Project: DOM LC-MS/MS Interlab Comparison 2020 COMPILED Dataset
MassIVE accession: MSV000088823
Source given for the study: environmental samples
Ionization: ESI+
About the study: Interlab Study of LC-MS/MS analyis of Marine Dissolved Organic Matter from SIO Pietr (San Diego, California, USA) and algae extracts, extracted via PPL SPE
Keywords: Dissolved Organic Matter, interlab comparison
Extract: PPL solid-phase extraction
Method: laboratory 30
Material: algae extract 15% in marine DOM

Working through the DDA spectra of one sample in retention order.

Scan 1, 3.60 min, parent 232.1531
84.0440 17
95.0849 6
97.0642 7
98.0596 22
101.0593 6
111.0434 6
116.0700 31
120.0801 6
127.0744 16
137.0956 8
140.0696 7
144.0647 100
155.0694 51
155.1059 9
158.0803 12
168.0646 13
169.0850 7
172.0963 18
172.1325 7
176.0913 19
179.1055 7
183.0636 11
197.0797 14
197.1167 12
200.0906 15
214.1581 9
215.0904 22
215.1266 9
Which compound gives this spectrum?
Composition C11H22NO4+; not identified further.
Fragment ions: 84.0440: C4H6NO+; 95.0849: C7H11+; 97.0642: C6H9O+; 98.0596: C5H8NO+; 101.0593: C5H9O2+; 111.0434: C6H7O2+; 116.0700: C5H10NO2+; 120.0801: C8H10N+; 127.0744: C7H11O2+; 137.0956: C9H13O+ (loss of C2H9NO3); 144.0647: C6H10NO3+ (loss of C5H12O); 155.0694: C8H11O3+ (loss of C3H11NO); 155.1059: C9H15O2+ (loss of C2H7NO2); 158.0803: C7H12NO3+ (loss of C4H10O); 169.0850: C9H13O3+ (loss of C2H9NO); 172.0963: C8H14NO3+ (loss of C3H8O); 172.1325: C9H18NO2+ (loss of C2H4O2); 176.0913: C7H14NO4+ (loss of C4H8); 179.1055: C11H15O2+ (loss of 2 H2O + NH3); 197.1167: C11H17O3+ (loss of H2O + NH3); 215.1266: C11H19O4+ (loss of NH3)

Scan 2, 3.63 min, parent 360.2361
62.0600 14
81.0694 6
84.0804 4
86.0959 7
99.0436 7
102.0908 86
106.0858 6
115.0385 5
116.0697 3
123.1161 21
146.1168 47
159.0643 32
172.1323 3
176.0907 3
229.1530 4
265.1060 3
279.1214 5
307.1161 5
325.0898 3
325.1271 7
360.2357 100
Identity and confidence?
C18H34NO6+; most likely C18H33NO6 as [M+H]+. No structure assigned.
Fragment ions: 62.0600: C2H8NO+; 81.0694: C6H9+; 84.0804: C5H10N+; 86.0959: C5H12N+; 99.0436: C5H7O2+; 102.0908: C5H12NO+; 106.0858: C4H12NO2+; 115.0385: C5H7O3+; 123.1161: C9H15+; 146.1168: C7H16NO2+; 159.0643: C7H11O4+; 360.2357: C18H34NO6+ precursor
Ranked candidates for C18H33NO6 [M+H]+: COC(=O)CCC(=O)OC1CC(C)(C)N(OCC(C)(C)O)C(C)(C)C1: 4%; CC(C)(O)CON1C(C)(C)CC(OC(=O)CCCC(=O)O)CC1(C)C: 3%; CC1(C)CC(O)CC(C)(C)N1CCOCCOC(=O)CCCC(=O)O (in silico): 3%; not listed: 90%

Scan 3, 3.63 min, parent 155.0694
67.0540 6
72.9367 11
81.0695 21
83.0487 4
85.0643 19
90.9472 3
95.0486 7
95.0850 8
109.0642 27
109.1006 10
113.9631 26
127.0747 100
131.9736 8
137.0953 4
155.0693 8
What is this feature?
Composition C8H11O3+; not identified further.
Fragment ions: 67.0540: C5H7+ (loss of C3H4O3); 81.0695: C6H9+ (loss of C2H2O3); 83.0487: C5H7O+ (loss of C3H4O2); 85.0643: C5H9O+ (loss of C3H2O2); 95.0486: C6H7O+ (loss of C2H4O2); 109.0642: C7H9O+ (loss of CH2O2); 127.0747: C7H11O2+ (loss of CO); 155.0693: C8H11O3+ precursor

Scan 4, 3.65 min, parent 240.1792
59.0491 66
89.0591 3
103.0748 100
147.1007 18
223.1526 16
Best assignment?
Tetraglyme, COCCOCCOCCOCCOC; C10H22O5, [M+NH4]+. No standard was run. Class: Organooxygen compounds.
Fragment ions: 59.0491: C3H7O+; 103.0748: C5H11O2+ (piece *CCOCCOC); 147.1007: C7H15O3+ (piece *CCOCCOCCOC); 223.1526: C10H23O5+ (loss of NH3)
Ranked candidates for C10H22O5 [M+NH4]+: Tetraglyme, COCCOCCOCCOCCOC: 99%; not listed: 1%

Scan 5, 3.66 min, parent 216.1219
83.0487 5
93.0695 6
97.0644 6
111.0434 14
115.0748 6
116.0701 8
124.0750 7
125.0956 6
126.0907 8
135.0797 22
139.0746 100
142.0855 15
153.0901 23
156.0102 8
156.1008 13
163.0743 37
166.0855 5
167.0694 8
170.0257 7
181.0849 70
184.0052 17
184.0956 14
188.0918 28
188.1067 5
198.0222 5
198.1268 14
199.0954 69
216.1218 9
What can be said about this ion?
Composition C10H18NO4+; not identified further.
Fragment ions: 83.0487: C5H7O+; 93.0695: C7H9+; 97.0644: C6H9O+; 111.0434: C6H7O2+; 115.0748: C6H11O2+; 125.0956: C8H13O+ (loss of C2H5NO3); 135.0797: C9H11O+ (loss of CH7NO3); 139.0746: C8H11O2+ (loss of C2H7NO2); 153.0901: C9H13O2+ (loss of CH5NO2); 156.1008: C8H14NO2+ (loss of C2H4O2); 163.0743: C10H11O2+ (loss of 2 H2O + NH3); 166.0855: C9H12NO2+ (loss of CH6O2); 167.0694: C9H11O3+ (loss of CH7NO); 181.0849: C10H13O3+ (loss of H2O + NH3); 184.0956: C9H14NO3+ (loss of CH4O); 199.0954: C10H15O4+ (loss of NH3); 216.1218: C10H18NO4+ precursor
